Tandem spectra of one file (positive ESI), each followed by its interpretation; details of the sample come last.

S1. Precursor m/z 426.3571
426.3566; 1.000 [C25H48NO4+ (precursor)]
385.3453; 0.041
367.3337; 0.053
367.2838; 0.054 [C22H39O4+ (loss of C3H9N)]
283.1897; 0.017
265.2523; 0.020
185.0765; 0.091
184.0732; 0.902 [C9H12O4+•]
144.1015; 0.032
125.0001; 0.017
121.1009; 0.019
109.1014; 0.048 [C8H13+]
104.1069; 0.205 [C5H14NO+]
100.1117; 0.034
97.1010; 0.032
95.0854; 0.051 [C7H11+]
89.0597; 0.038
86.0962; 0.071 [C5H12N+]
85.1010; 0.037 [C6H13+]
85.0283; 0.752 [C4H5O2+]
83.0853; 0.034
81.0698; 0.045 [C6H9+]
71.0855; 0.046 [C5H11+]
69.0698; 0.032
67.0542; 0.030
60.0810; 0.134 [C3H10N+]
57.0701; 0.044 [C4H9+]
55.0545; 0.017
What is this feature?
Level 3: CAR 18:1 | C25H47NO4 | [M+H]+. Elutes at 13.8 min.

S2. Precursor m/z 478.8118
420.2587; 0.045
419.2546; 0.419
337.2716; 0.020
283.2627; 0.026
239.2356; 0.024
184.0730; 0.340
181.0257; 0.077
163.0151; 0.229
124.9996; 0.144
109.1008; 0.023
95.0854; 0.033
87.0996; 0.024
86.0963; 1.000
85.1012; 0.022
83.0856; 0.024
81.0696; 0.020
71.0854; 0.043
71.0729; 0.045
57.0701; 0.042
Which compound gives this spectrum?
Unknown. Elutes at 13.8 min.

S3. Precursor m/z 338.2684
338.2683; 1.000 [C20H36NO3+ (precursor)]
320.2588; 0.047 [C20H34NO2+ (loss of H2O)]
296.2586; 0.310 [C18H34NO2+ (loss of C2H2O)]
279.2314; 0.130 [C18H31O2+ (loss of C2H5NO)]
278.2470; 0.093 [C18H32NO+ (loss of C2H4O2)]
261.2219; 0.081 [C18H29O+ (loss of C2H7NO2)]
238.1797; 0.097 [C14H24NO2+]
216.9524; 0.033
209.1551; 0.034
184.0732; 0.103
166.1587; 0.140 [C11H20N+]
154.1229; 0.040 [C9H16NO+]
149.1306; 0.038
137.9806; 0.031
137.1322; 0.064 [C10H17+]
135.1166; 0.059 [C10H15+]
123.1168; 0.079 [C9H15+]
109.1012; 0.079 [C8H13+]
107.0853; 0.042 [C8H11+]
100.0757; 0.143 [C5H10NO+]
95.0854; 0.189 [C7H11+]
92.0799; 0.062
83.0857; 0.031 [C6H11+]
81.0698; 0.127 [C6H9+]
69.0700; 0.047 [C5H9+]
67.0542; 0.099 [C5H7+]
60.0445; 0.127 [C2H6NO+]
55.0547; 0.040 [C4H7+]
Which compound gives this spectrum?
C20H36NO3+ fits the precursor and fragments; [M+H]+ of C20H35NO3. Structure not assigned. Elutes at 13.8 min.

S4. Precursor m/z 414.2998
414.3002; 1.000 [C26H40NO3+ (precursor)]
339.2675; 0.485 [C24H35O+ (loss of C2H5NO2)]
321.2570; 0.296 [C24H33+ (loss of C2H7NO3)]
252.1588; 0.070 [C14H22NO3+]
243.2103; 0.057 [C18H27+]
238.1432; 0.077 [C13H20NO3+]
229.1944; 0.052 [C17H25+]
215.1791; 0.242 [C16H23+]
211.1476; 0.053 [C16H19+]
201.1635; 0.270 [C15H21+]
189.1636; 0.114 [C14H21+]
184.0731; 0.425
177.1272; 0.076 [C12H17O+]
175.1479; 0.154 [C13H19+]
161.1324; 0.127 [C12H17+]
159.1165; 0.053 [C12H15+]
158.0809; 0.218 [C7H12NO3+]
149.1323; 0.108 [C11H17+]
147.1166; 0.091 [C11H15+]
135.1166; 0.088 [C10H15+]
133.1011; 0.070 [C10H13+]
121.1010; 0.064 [C9H13+]
109.1013; 0.054 [C8H13+]
107.0853; 0.065 [C8H11+]
95.0854; 0.069 [C7H11+]
85.0283; 0.078 [C4H5O2+]
81.0698; 0.076 [C6H9+]
76.0393; 0.343 [C2H6NO2+]
Annotation?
Level 4: C26H40NO3+. Elutes at 13.8 min.

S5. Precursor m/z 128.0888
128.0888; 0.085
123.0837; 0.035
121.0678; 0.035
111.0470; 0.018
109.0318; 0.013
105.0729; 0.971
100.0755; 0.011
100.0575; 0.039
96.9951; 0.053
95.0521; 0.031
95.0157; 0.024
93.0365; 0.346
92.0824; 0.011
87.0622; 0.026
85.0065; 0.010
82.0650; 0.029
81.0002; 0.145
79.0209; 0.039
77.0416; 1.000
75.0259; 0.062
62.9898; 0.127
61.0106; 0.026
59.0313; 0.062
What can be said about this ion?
Not annotated. Elutes at 13.9 min.

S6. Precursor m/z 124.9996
124.9996; 1.000 [C2H6O4P+ (precursor)]
116.9715; 0.052
98.9840; 0.612 [H4O4P+ (loss of C2H2)]
84.0444; 0.047
69.0699; 0.093
55.0546; 0.044
What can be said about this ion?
Ion formula C2H6O4P+; adduct and structure open. May be an in-source fragment. Elutes at 13.9 min.

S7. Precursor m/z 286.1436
286.1434; 1.000 [C17H20NO3+ (precursor)]
201.0544; 0.779 [C12H9O3+ (loss of C5H11N)]
171.0436; 0.030
135.0440; 0.109 [C8H7O2+]
112.0756; 0.062 [C6H10NO+]
85.0155; 0.017
Best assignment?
Ion formula C17H20NO3+; adduct and structure open. Elutes at 14.0 min.

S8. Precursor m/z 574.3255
574.3259; 0.374 [C26H54ClNO8P+ (precursor)]
556.3147; 0.061 [C26H52ClNO7P+ (loss of H2O)]
538.3495; 0.023
520.3384; 0.039
258.1097; 0.018
184.0730; 1.000
124.9996; 0.013
104.1068; 0.669 [C5H14NO+]
86.0962; 0.058 [C5H12N+]
60.0809; 0.020
Identity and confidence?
Ion formula C26H54ClNO8P+; adduct and structure open. Elutes at 14.0 min.
Candidates for C26H54ClNO8P [M]+, with the chance of each: CCCCCCCCC(O)C(Cl)CCCCCCCC(=O)OC(CO)CO[P+]([O-])(O)OCC[N+](C)(C)C (0.14); none of these (0.86)

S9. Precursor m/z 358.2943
358.2946; 0.584 [C20H40NO4+ (precursor)]
340.2838; 0.504 [C20H38NO3+ (loss of H2O)]
312.2888; 1.000 [C19H38NO2+ (loss of CH2O2)]
294.2795; 0.264 [C19H36NO+ (loss of CH2O2 + H2O)]
247.7574; 0.042
215.9044; 0.037
184.0737; 0.060
127.9738; 0.038
120.0653; 0.071 [C4H10NO3+]
98.0836; 0.038
74.0599; 0.230 [C3H8NO+]
72.0445; 0.039
Best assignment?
Ion formula C20H40NO4+; adduct and structure open. Elutes at 14.5 min.

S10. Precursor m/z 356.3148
356.3145; 0.203 [C21H42NO3+ (precursor)]
310.3096; 1.000 [C20H40NO+ (loss of CH2O2)]
262.2522; 0.027
257.7611; 0.011
212.1231; 0.012
212.1002; 0.012
210.2596; 0.013
184.0729; 0.146
180.2012; 0.012
72.0807; 0.011
Best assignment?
Ion formula C21H42NO3+; adduct and structure open. Elutes at 15.1 min.

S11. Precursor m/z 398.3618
398.3621; 0.269 [C24H48NO3+ (precursor)]
352.3564; 1.000 [C23H46NO+ (loss of CH2O2)]
310.3107; 0.013
264.2689; 0.015
184.0729; 0.137
86.0964; 0.020
57.0702; 0.013
Identity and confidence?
Likely formula C24H47NO3 ([M+H]+, ion C24H48NO3+). Elutes at 15.9 min.
Candidates for C24H47NO3 [M+H]+, with the chance of each: 3-methyl-2-(octadecanoylamino)pentanoic acid, CCCCCCCCCCCCCCCCCC(=O)NC(C(=O)O)C(C)CC (0.17); 4-methyl-2-(octadecanoylamino)pentanoic acid, CCCCCCCCCCCCCCCCCC(=O)NC(CC(C)C)C(=O)O (0.04); none of these (0.79)

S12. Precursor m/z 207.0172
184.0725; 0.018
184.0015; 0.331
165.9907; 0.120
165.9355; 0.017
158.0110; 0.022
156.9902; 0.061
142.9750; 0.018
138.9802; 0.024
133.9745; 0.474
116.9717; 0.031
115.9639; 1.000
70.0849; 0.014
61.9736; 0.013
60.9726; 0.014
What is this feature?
Unassigned. Elutes at 16.3 min.

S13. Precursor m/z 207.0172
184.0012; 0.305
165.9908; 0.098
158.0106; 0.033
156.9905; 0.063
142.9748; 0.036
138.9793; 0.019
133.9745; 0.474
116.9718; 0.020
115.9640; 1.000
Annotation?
Not annotated. Elutes at 16.4 min.

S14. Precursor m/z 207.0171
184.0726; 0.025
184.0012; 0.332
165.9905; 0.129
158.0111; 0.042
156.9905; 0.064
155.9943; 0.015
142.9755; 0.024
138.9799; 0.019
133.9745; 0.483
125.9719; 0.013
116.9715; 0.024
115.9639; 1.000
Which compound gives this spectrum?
No annotation. Elutes at 16.9 min.

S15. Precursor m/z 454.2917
313.2735; 1.000 [C19H37O3+]
282.2787; 0.086 [C18H36NO+]
272.2596; 0.053
184.0732; 0.649 [C5H15NO4P+]
163.0016; 0.052
155.0089; 0.070
104.1067; 0.061 [C5H14NO+]
95.0856; 0.086 [C7H11+]
86.0963; 0.079 [C5H12N+]
83.0859; 0.054 [C6H11+]
81.0701; 0.053 [C6H9+]
71.0855; 0.066 [C5H11+]
62.0602; 0.185 [C2H8NO+]
57.0700; 0.068 [C4H9+]
56.0110; 0.051
What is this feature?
Ion formula C21H45NO7P+; adduct and structure open. Elutes at 17.3 min.

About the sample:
Species: Homo sapiens
Preparation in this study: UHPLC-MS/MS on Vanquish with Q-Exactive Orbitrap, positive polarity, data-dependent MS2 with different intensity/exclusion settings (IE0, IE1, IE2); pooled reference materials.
Sample metadata: material: serum; method: LC-MS/MS positive, data-dependent MS2 setting IE2
Dataset: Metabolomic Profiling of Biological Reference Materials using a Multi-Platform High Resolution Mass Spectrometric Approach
Tags: Metabolomics, Biofluid
